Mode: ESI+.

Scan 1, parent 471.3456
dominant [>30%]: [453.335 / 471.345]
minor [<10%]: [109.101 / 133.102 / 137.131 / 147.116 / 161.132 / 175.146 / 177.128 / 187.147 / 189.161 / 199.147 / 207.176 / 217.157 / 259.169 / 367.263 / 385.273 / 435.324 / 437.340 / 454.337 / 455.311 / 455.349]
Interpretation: Composition C30H47O4+; not identified further. (p = 0.92). RT 407 s.
Structure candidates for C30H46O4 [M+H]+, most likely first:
- 18% enoxolone, CC1(C(=O)O)CCC2(C)CCC3(C)C(=CC(=O)C4C5(C)CCC(O)C(C)(C)C5CCC43C)C2C1
- 9% 11-Keto-beta-boswellic acid, CC1CCC2(C)CCC3(C)C(=CC(=O)C4C5(C)CCC(O)C(C)(C(=O)O)C5CCC43C)C2C1C
- 73% other
Peak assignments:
- 109.101 C8H13+
- 137.131 C10H17+
- 177.128 C12H17O+
- 187.147 C14H19+
- 199.147 C15H19+
- 207.176 C14H23O+
- 217.157 C15H21O+
- 259.169 C17H23O2+
- 367.263 C25H35O2+
- 385.273 C25H37O3+ (C5H10O lost)
- 435.324 C30H43O2+ (2 H2O lost)
- 453.335 C30H45O3+ (H2O lost)
- 455.311 C29H43O4+ (CH4 lost)
- 471.345 C30H47O4+ precursor

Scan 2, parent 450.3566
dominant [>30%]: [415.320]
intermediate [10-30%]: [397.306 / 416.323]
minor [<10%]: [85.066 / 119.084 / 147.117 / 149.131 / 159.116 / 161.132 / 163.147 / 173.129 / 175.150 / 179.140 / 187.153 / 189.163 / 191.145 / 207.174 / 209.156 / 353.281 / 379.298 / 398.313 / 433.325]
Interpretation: Ion C27H48NO4+, likely [M+NH4]+ of C27H44O4; structure open. (p = 0.97). RT 407 s.
Peak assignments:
- 85.066 C5H9O+
- 119.084 C9H11+
- 189.163 C14H21+
- 191.145 C13H19O+
- 353.281 C25H37O+ (C2H11NO3 lost)
- 379.298 C27H39O+ (H9NO3 lost)
- 397.306 C27H41O2+ (2 H2O + NH3 lost)
- 415.320 C27H43O3+ (H2O + NH3 lost)

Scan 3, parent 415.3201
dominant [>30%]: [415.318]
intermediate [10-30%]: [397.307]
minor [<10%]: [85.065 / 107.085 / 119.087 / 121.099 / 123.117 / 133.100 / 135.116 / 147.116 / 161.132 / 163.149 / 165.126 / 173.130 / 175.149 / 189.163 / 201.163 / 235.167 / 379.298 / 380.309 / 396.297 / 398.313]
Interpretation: Composition C27H43O3+; not identified further. (p = 0.97). RT 409 s.
Peak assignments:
- 85.065 C5H9O+
- 107.085 C8H11+
- 119.087 C9H11+
- 165.126 C11H17O+
- 173.130 C13H17+
- 189.163 C14H21+
- 201.163 C15H21+
- 235.167 C15H23O2+
- 379.298 C27H39O+ (2 H2O lost)
- 397.307 C27H41O2+ (H2O lost)
- 415.318 C27H43O3+ precursor

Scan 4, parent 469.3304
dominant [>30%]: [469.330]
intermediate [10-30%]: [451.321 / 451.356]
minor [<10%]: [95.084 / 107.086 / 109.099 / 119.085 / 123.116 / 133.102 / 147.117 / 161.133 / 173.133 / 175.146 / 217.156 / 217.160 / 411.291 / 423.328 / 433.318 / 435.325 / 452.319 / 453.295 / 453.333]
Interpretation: Composition C30H45O4+; not identified further. (p = 1.00). RT 411 s.
Structure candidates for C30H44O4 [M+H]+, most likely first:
- 16% 3-oxoglycyrrhetinic acid, CC1(C(=O)O)CCC2(C)CCC3(C)C(=CC(=O)C4C5(C)CCC(=O)C(C)(C)C5CCC43C)C2C1
- 8% Ganoderic acid dm, CC(=CCCC(C)C1CCC2(C)C3=C(CCC12C)C1(C)CCC(=O)C(C)(C)C1CC3=O)C(=O)O
- 76% other
Peak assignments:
- 95.084 C7H11+
- 107.086 C8H11+
- 109.099 C8H13+
- 119.085 C9H11+
- 173.133 C13H17+
- 217.156 C15H21O+
- 217.160 C15H21O+
- 411.291 C27H39O3+ (C3H6O lost)
- 423.328 C29H43O2+ (CH2O2 lost)
- 451.321 C30H43O3+ (H2O lost)
- 453.295 C29H41O4+ (CH4 lost)
- 469.330 C30H45O4+ precursor

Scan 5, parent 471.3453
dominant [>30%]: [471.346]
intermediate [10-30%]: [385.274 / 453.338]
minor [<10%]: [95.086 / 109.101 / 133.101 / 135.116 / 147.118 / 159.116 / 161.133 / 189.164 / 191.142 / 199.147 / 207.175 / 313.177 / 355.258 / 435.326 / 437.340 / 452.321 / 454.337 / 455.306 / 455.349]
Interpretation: Composition C30H47O4+; not identified further. (p = 0.92). RT 411 s.
Structure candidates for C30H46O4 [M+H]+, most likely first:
- 18% enoxolone, CC1(C(=O)O)CCC2(C)CCC3(C)C(=CC(=O)C4C5(C)CCC(O)C(C)(C)C5CCC43C)C2C1
- 9% 11-Keto-beta-boswellic acid, CC1CCC2(C)CCC3(C)C(=CC(=O)C4C5(C)CCC(O)C(C)(C(=O)O)C5CCC43C)C2C1C
- 73% other
Peak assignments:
- 95.086 C7H11+
- 109.101 C8H13+
- 189.164 C14H21+
- 191.142 C13H19O+
- 199.147 C15H19+
- 207.175 C14H23O+
- 313.177 C20H25O3+
- 385.274 C25H37O3+ (C5H10O lost)
- 435.326 C30H43O2+ (2 H2O lost)
- 453.338 C30H45O3+ (H2O lost)
- 471.346 C30H47O4+ precursor

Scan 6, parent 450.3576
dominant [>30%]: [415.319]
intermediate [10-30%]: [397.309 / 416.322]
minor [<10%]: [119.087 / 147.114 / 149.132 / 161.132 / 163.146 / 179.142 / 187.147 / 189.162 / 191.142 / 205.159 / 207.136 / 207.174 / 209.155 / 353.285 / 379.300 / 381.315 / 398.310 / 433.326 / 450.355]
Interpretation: Ion C27H48NO4+, likely [M+NH4]+ of C27H44O4; structure open. (p = 0.97). RT 411 s.
Peak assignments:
- 189.162 C14H21+
- 191.142 C13H19O+
- 353.285 C25H37O+ (C2H11NO3 lost)
- 379.300 C27H39O+ (H9NO3 lost)
- 397.309 C27H41O2+ (2 H2O + NH3 lost)
- 415.319 C27H43O3+ (H2O + NH3 lost)
- 433.326 C27H45O4+ (NH3 lost)
- 450.355 C27H48NO4+ precursor

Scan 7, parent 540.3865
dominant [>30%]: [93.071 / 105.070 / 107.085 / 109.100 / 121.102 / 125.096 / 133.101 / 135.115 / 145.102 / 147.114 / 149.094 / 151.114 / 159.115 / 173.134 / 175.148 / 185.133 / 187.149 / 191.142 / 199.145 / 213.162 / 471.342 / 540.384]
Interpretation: Composition C30H54NO7+; not identified further. (p = 0.95). RT 417 s.
Peak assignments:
- 93.071 C7H9+
- 105.070 C8H9+
- 107.085 C8H11+
- 109.100 C8H13+
- 125.096 C8H13O+
- 145.102 C11H13+
- 149.094 C10H13O+
- 173.134 C13H17+
- 185.133 C14H17+
- 187.149 C14H19+
- 191.142 C13H19O+
- 213.162 C16H21+
- 540.384 C30H54NO7+ precursor

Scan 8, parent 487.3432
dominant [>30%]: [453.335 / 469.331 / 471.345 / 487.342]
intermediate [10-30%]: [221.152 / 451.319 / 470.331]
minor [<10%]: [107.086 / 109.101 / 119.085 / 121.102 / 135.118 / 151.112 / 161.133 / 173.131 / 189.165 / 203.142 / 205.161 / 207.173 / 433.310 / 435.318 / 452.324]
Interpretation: Composition C30H47O5+; not identified further. (p = 0.91). RT 418 s.
Peak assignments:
- 107.086 C8H11+
- 109.101 C8H13+
- 119.085 C9H11+
- 151.112 C10H15O+
- 173.131 C13H17+
- 189.165 C14H21+
- 203.142 C14H19O+
- 205.161 C14H21O+
- 207.173 C14H23O+
- 221.152 C14H21O2+
- 433.310 C30H41O2+ (3 H2O lost)
- 451.319 C30H43O3+ (2 H2O lost)
- 469.331 C30H45O4+ (H2O lost)
- 487.342 C30H47O5+ precursor

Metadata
Source given for the study: eudicotyledons
Mass spectrometer: Maxis II q-TOF
Preparation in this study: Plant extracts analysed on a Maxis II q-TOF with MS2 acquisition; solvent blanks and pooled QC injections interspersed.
Title: Various plant parts
Keywords: Euphorbia, LC-MS
Accession: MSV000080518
